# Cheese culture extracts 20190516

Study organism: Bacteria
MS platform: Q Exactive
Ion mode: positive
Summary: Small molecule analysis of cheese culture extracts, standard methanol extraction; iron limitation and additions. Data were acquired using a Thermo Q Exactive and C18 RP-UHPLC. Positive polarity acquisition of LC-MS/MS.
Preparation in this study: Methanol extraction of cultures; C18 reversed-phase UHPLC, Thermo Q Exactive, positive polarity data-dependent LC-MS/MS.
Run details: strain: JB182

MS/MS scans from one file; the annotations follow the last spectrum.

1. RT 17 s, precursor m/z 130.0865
strong (>30%): 70.0656 [C4H8N+ (loss of C2H4O2)] 84.0810 [C5H10N+ (loss of CH2O2)] 130.0865 [precursor]
weak (<5%): 84.0446 [C4H6NO+ (loss of C2H6O)]
2. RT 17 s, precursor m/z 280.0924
strong (>30%): 104.1071 [C5H14NO+ choline] 221.0190 [C5H11NaO6P+ (loss of C3H9N)] 280.0924 [precursor]
medium (5-30%): 86.0966 [C5H12N+ (loss of C3H8NaO6P)]
weak (<5%): 80.9481 162.0503
3. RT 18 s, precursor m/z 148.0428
strong (>30%): 74.0062 [C2H4NS+ (loss of C3H6O2)] 120.0116 [C3H6NO2S+ (loss of C2H4)] 148.0428 [precursor]
medium (5-30%): 88.0217 [C3H6NS+ (loss of C2H4O2)] 102.0010 [C3H4NOS+ (loss of C2H6O)]
4. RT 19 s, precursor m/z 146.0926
strong (>30%): 86.0602 [C4H8NO+ (loss of CH4N2O)] 87.0442 [C4H7O2+ (loss of CH5N3)] 146.0925 [precursor]
medium (5-30%): 60.0561 104.0707 [C4H10NO2+ (loss of CH2N2)] 111.0554 [C5H7N2O+ (loss of H2O + NH3)] 128.0819 [C5H10N3O+ (loss of H2O)]
weak (<5%): 129.0659 [C5H9N2O2+ (loss of NH3)]
5. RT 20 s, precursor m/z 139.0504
strong (>30%): 121.0398 [C6H5N2O+ (loss of H2O)] 139.0504 [precursor]
medium (5-30%): 93.0449 [C5H5N2+ (loss of CH2O2)] 95.0605 [C5H7N2+ (loss of CO2)]
weak (<5%): 56.9653 97.0397 [C4H5N2O+ (loss of C2H2O)]
6. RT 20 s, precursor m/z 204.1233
strong (>30%): 85.0287 [C4H5O2+ (loss of C5H13NO2)] 204.1233 [precursor]
medium (5-30%): 60.0813 [C3H10N+ (loss of C6H8O4)] 145.0498 [C6H9O4+ (loss of C3H9N)]
weak (<5%): 84.0811 129.1024 144.1022
7. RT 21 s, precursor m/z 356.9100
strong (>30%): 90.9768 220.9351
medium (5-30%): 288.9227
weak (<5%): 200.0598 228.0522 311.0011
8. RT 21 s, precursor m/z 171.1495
strong (>30%): 58.0657 [C3H8N+ (loss of C6H11NO)] 171.1495 [precursor]
medium (5-30%): 96.0809 [C6H10N+ (loss of C3H9NO)] 113.1075 [C6H13N2+ (loss of C3H6O)] 153.1388 [C9H17N2+ (loss of H2O)] 154.1229 [C9H16NO+ (loss of NH3)]
weak (<5%): 55.0548 [C4H7+ (loss of C5H12N2O)] 56.9654 82.0654 114.0915 [C6H12NO+ (loss of C3H7N)]
9. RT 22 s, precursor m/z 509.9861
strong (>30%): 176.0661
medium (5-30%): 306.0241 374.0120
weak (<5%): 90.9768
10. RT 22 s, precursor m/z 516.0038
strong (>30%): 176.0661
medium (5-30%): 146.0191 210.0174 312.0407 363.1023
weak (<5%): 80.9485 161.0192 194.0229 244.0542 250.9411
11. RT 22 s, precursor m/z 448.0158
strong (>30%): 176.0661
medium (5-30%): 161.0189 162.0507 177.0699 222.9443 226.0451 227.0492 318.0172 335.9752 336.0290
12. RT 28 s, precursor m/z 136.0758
strong (>30%): 91.0544 [C7H7+ (loss of CH3NO)] 119.0493 [C8H7O+ (loss of NH3)] 136.0759 [precursor]
medium (5-30%): 108.0445 [C6H6NO+ (loss of C2H4)] 118.0653 [C8H8N+ (loss of H2O)]
weak (<5%): 107.0493 109.0650

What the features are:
1 (130.0865): Ion C6H12NO2+, likely [M+H]+ of C6H11NO2; structure open. Likely class: Carboxylic acids and derivatives.
Possible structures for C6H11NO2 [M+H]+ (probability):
Pipecolic acid, O=C(O)C1CCCCN1: 0.35
N-Methyl-L-proline, CN1CCCC1C(=O)O: 0.04
not listed: 0.61
2 (280.0924): [M+Na]+ of C8H20NO6P: Glycero-3-phosphocholine, C[N+](C)(C)CCOP(=O)([O-])OCC(O)CO. Likely class: Glycerophospholipids.
Possible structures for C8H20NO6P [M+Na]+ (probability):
Glycero-3-phosphocholine, C[N+](C)(C)CCOP(=O)([O-])OCC(O)CO: 0.98
not listed: 0.02
3 (148.0428): Ion formula C5H10NO2S+; adduct and structure open. Likely class: Carboxylic acids and derivatives. Confidence 0.99.
4 (146.0926): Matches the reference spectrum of 4-guanidinobutanoic acid. Formula C5H11N3O2, ion [M+H]+, structure O=C(O)CCCNC(=N)N. Belongs to Organic acids and derivatives > Carboxylic acids and derivatives.
5 (139.0504): C6H6N2O2, seen as [M+H]+. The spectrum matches Urocanic acid, C(=O)(O)C=Cc1c[nH]cn1 (MSI level 2). Belongs to Organoheterocyclic compounds > Azoles.
6 (204.1233): Ion formula C9H18NO4+; adduct and structure open. Likely class: Carboxylic acids and derivatives. Confidence 1.00.
7 (356.9100): Not annotated.
8 (171.1495): Ion C9H19N2O+, likely [M+H]+ of C9H18N2O; structure open. Confidence 0.98.
Possible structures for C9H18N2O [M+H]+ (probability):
CC1(C)CC(=NO)CC(C)(C)N1: 0.38
not listed: 0.62
9 (509.9861): Not annotated.
10 (516.0038): Not annotated.
11 (448.0158): Unknown.
12 (136.0758): Ion formula C8H10NO+; adduct and structure open.
